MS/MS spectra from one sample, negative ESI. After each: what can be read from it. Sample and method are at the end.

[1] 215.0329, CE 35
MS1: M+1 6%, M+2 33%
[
215.0322  80 C5H12O7P- precursor
206.2356  35
152.9955  56 C3H6O5P-
140.0114  133
125.8729  83
116.9283  46
99.0084  51 C4H3O3-
96.9694  72 H2O4P-
78.9587  999 O3P-
71.0136  57 C3H3O2-
59.0136  97 C2H3O2-
]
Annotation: Likely formula C5H13O7P ([M-H]-, ion C5H12O7P-). RT = 0.8 min.
Possible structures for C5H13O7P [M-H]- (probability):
2-C-Methylerythritol 4-phosphate, CC(O)(CO)C(O)COP(=O)(O)O: 0.30
1-hydroxy-pentane-3,4-diol-5-phosphate, O=P(O)(O)OCC(O)C(O)CCO: 0.08
[2-hydroxy-3-(2-hydroxyethoxy)propyl] dihydrogen phosphate, O=P(O)(O)OCC(O)COCCO: 0.07
2,3-dihydroxypropyl 2-hydroxyethyl hydrogen phosphate, O=P(O)(OCCO)OCC(O)CO: 0.05
other: 0.50

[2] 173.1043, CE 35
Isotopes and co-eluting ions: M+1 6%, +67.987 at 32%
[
173.1040  43 C6H13N4O2- precursor
131.0822  999 C5H11N2O2-
105.0385  44
75.0085  36
]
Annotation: Composition C6H13N4O2-; not identified further. RT = 0.7 min

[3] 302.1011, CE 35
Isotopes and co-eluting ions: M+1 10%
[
242.0796  884 C7H17NO6P-
171.0060  35
168.0427  292 C4H11NO4P-
154.0314  30
152.9955  107 C3H6O5P-
96.9693  104 H2O4P-
78.9587  999 O3P-
]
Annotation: Composition C9H21NO8P-; not identified further. RT = 0.7 min.
Possible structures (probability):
Glycero-3-phosphocholine, C[N+](C)(C)CCOP(=O)([O-])OCC(O)CO as [M+HCOO]-: 0.28
CN(C)CCOP(=O)(O)OCC(O)CO as [M+CH3COO]-: 0.09
beta-glycerylphosphocholine, C[N+](C)(C)CCOP(=O)([O-])OC(CO)CO as [M+HCOO]-: 0.05
other: 0.58

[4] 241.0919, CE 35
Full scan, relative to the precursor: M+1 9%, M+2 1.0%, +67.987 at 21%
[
179.9153  70
173.1040  435 C6H13N4O2-
145.0616  103 C5H9N2O3-
131.0823  999 C5H11N2O2-
124.0070  146
114.9966  86
105.0665  60 C3H9N2O2-
100.8506  60
96.9692  139
95.9314  69
85.9494  69
78.9588  275
74.0066  74
67.8799  69
61.9881  294
]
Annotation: Composition C7H14N4NaO4-; not identified further. Class: Carboxylic acids and derivatives. Another ion of the same compound would help confirm this. RT = 0.7 min

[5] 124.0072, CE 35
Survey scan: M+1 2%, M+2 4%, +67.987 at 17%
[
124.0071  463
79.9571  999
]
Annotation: Taurine, NCCS(=O)(=O)O; C2H7NO3S, [M-H]-. No standard was run. RT = 0.7 min.
Possible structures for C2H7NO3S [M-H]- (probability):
Taurine, NCCS(=O)(=O)O: 0.94
other: 0.06

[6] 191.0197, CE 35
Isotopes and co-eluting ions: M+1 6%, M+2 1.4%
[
117.0361  85
111.0084  34
99.0084  71 C4H3O3-
87.0084  999 C3H3O3-
83.0135  40
71.0135  131 C3H3O2-
59.0135  173 C2H3O2-
57.0343  50 C3H5O-
]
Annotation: Likely formula C6H8O7 ([M-H]-, ion C6H7O7-). RT = 0.8 min.
Possible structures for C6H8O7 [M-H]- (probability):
O=C(O)C(=O)C(=O)C(O)C(O)CO: 0.38
other: 0.62

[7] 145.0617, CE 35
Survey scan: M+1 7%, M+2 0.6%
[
145.0615  572 C5H9N2O3- precursor
128.0349  465 C5H6NO3-
127.0509  999 C5H7N2O2-
109.0404  268 C5H5N2O-
102.0557  341 C4H8NO2-
101.0717  110 C4H9N2O-
100.9333  143
99.0559  37 C4H7N2O-
87.0255  101
86.0244  48 C3H4NO2-
84.0451  376 C4H6NO-
82.0295  87 C4H4NO-
74.0244  339 C2H4NO2-
67.0298  42 C3H3N2-
58.0295  181 C2H4NO-
]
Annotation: [M-H]-, C5H10N2O3, O=C(O)C(N)CCC(=N)O, Glutamine [level 2] Ambiguous: Ala-gly (CC(N)C(=O)NCC(=O)O) fits too. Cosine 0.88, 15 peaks. RT = 0.7 min

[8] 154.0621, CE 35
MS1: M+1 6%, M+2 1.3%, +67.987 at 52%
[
154.0618  666 C6H8N3O2- precursor
137.0353  306 C6H5N2O2-
136.0513  87 C6H6N3O-
110.0719  153 C5H8N3-
109.0403  34 C5H5N2O-
108.0564  73 C5H6N3-
93.0455  999 C5H5N2-
81.0455  215 C4H5N2-
80.0377  202 C4H4N2-•
78.9586  31
74.0244  38 C2H4NO2- glycinate
72.0087  136 C2H2NO2-
67.0298  168 C3H3N2-
66.0345  67 C4H4N-
]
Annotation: Neutral formula C6H9N3O2 ([M-H]-); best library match histidine, SMILES NC(Cc1cnc[nH]1)C(=O)O. Isomers are not excluded. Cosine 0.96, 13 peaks. RT = 0.6 min

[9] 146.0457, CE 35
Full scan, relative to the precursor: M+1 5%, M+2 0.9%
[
146.0455  241 C5H8NO4- precursor
128.0350  460 C5H6NO3-
102.0557  999 C4H8NO2-
]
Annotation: Composition C5H8NO4-; not identified further. Class: Carboxylic acids and derivatives. RT = 0.7 min

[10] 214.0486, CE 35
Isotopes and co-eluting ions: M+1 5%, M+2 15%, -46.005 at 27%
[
214.0483  215 C5H13NO6P- precursor
152.9955  101 C3H6O5P-
140.0114  356 C2H7NO4P-
78.9587  999 O3P-
]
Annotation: Composition C5H13NO6P-; not identified further. Class: Glycerophospholipids. RT = 0.7 min

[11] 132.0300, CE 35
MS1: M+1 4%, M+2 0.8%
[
132.0299  274 C4H6NO4- precursor
115.0033  205 C4H3O4-
114.0193  45 C4H4NO3-
88.0401  999 C3H6NO2-
72.0088  37
71.0135  212 C3H3O2-
]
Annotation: Aspartic acid, NC(CC(=O)O)C(=O)O; C4H7NO4, [M-H]-. No standard was run. RT = 0.7 min.
Possible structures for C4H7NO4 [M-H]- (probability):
Aspartic acid, NC(CC(=O)O)C(=O)O: 0.97
other: 0.03

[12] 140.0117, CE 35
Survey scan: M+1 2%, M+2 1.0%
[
96.9693  63 H2O4P-
78.9587  999 O3P-
]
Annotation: Composition C2H7NO4P-; not identified further. May be an in-source fragment. RT = 0.7 min

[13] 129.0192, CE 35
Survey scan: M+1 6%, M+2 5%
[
85.0292  195 C4H5O2-
82.9787  140
67.0186  999 C4H3O-
62.0228  122
57.0343  588 C3H5O-
55.0187  163 C3H3O-
54.9841  120
]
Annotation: Composition C5H5O4-; not identified further. RT = 0.8 min

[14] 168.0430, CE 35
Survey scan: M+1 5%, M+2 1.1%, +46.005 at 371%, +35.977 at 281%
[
78.9587  999 O3P-
61.9880  325
]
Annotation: Composition C4H11NO4P-; not identified further. RT = 0.7 min

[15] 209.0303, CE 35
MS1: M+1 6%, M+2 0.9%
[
147.0295  61 C5H7O5-
129.0190  98 C5H5O4-
111.0085  67 C5H3O3-
101.0241  45 C4H5O3-
99.0084  104 C4H3O3-
96.9693  106
87.0085  999 C3H3O3-
85.0292  47 C4H5O2-
83.0135  49 C4H3O2-
78.9587  134
75.0085  42 C2H3O3-
71.0135  124 C3H3O2-
59.0135  169 C2H3O2-
57.0343  100 C3H5O-
]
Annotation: Likely formula C6H10O8 ([M-H]-, ion C6H9O8-). RT = 0.8 min.
Possible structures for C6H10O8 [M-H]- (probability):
2-hydroxy-2-(1,2,3-trihydroxypropyl)propanedioic acid, O=C(O)C(O)(C(=O)O)C(O)C(O)CO: 0.08
O=C(O)C(=O)C(O)C(O)C(O)C(O)O (in silico): 0.05
other: 0.87

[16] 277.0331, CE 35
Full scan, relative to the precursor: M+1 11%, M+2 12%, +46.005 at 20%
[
96.9693  999 H2O4P-
78.9587  423 O3P-
]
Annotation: Likely formula C6H15O10P ([M-H]-, ion C6H14O10P-). RT = 0.8 min.
Possible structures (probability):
O=P(O)(O)OC(O)C(O)C(O)C(O)C(O)CO as [M-H]-: 0.29
Xylitol 5-phosphate, O=P(O)(O)OCC(O)C(O)C(O)CO as [M+HCOO]-: 0.16
O=P(O)(O)OCC(O)C(O)C(O)C(O)C(O)O as [M-H]- (in silico): 0.03
other: 0.52

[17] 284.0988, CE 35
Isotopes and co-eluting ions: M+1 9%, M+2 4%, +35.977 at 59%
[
104.0350  999 C3H6NO3-
78.9587  134
74.0244  437 C2H4NO2-
]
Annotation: Best ion formula, uncertain: C9H18NO9-. RT = 0.7 min

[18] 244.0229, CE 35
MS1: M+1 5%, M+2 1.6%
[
146.0455  999 C5H8NO4-
128.0350  327 C5H6NO3-
102.0557  521 C4H8NO2-
96.9693  374 H2O4P-
78.9587  390 O3P-
]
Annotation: Best ion formula, uncertain: C5H11NO8P-. Class: Carboxylic acids and derivatives. RT = 0.8 min

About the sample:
Organism or sample type: Homo sapiens
Instrument: Thermo Fusion Tribrid Orbitrap
Preparation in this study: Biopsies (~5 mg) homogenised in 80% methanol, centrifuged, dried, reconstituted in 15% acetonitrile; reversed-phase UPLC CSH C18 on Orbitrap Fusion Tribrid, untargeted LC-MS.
Clinical group: non-IBD control
Treatment: none (non-IBD control)
Material: colon biopsy
Sample: factor: Control; sample source: Biopsy
Title: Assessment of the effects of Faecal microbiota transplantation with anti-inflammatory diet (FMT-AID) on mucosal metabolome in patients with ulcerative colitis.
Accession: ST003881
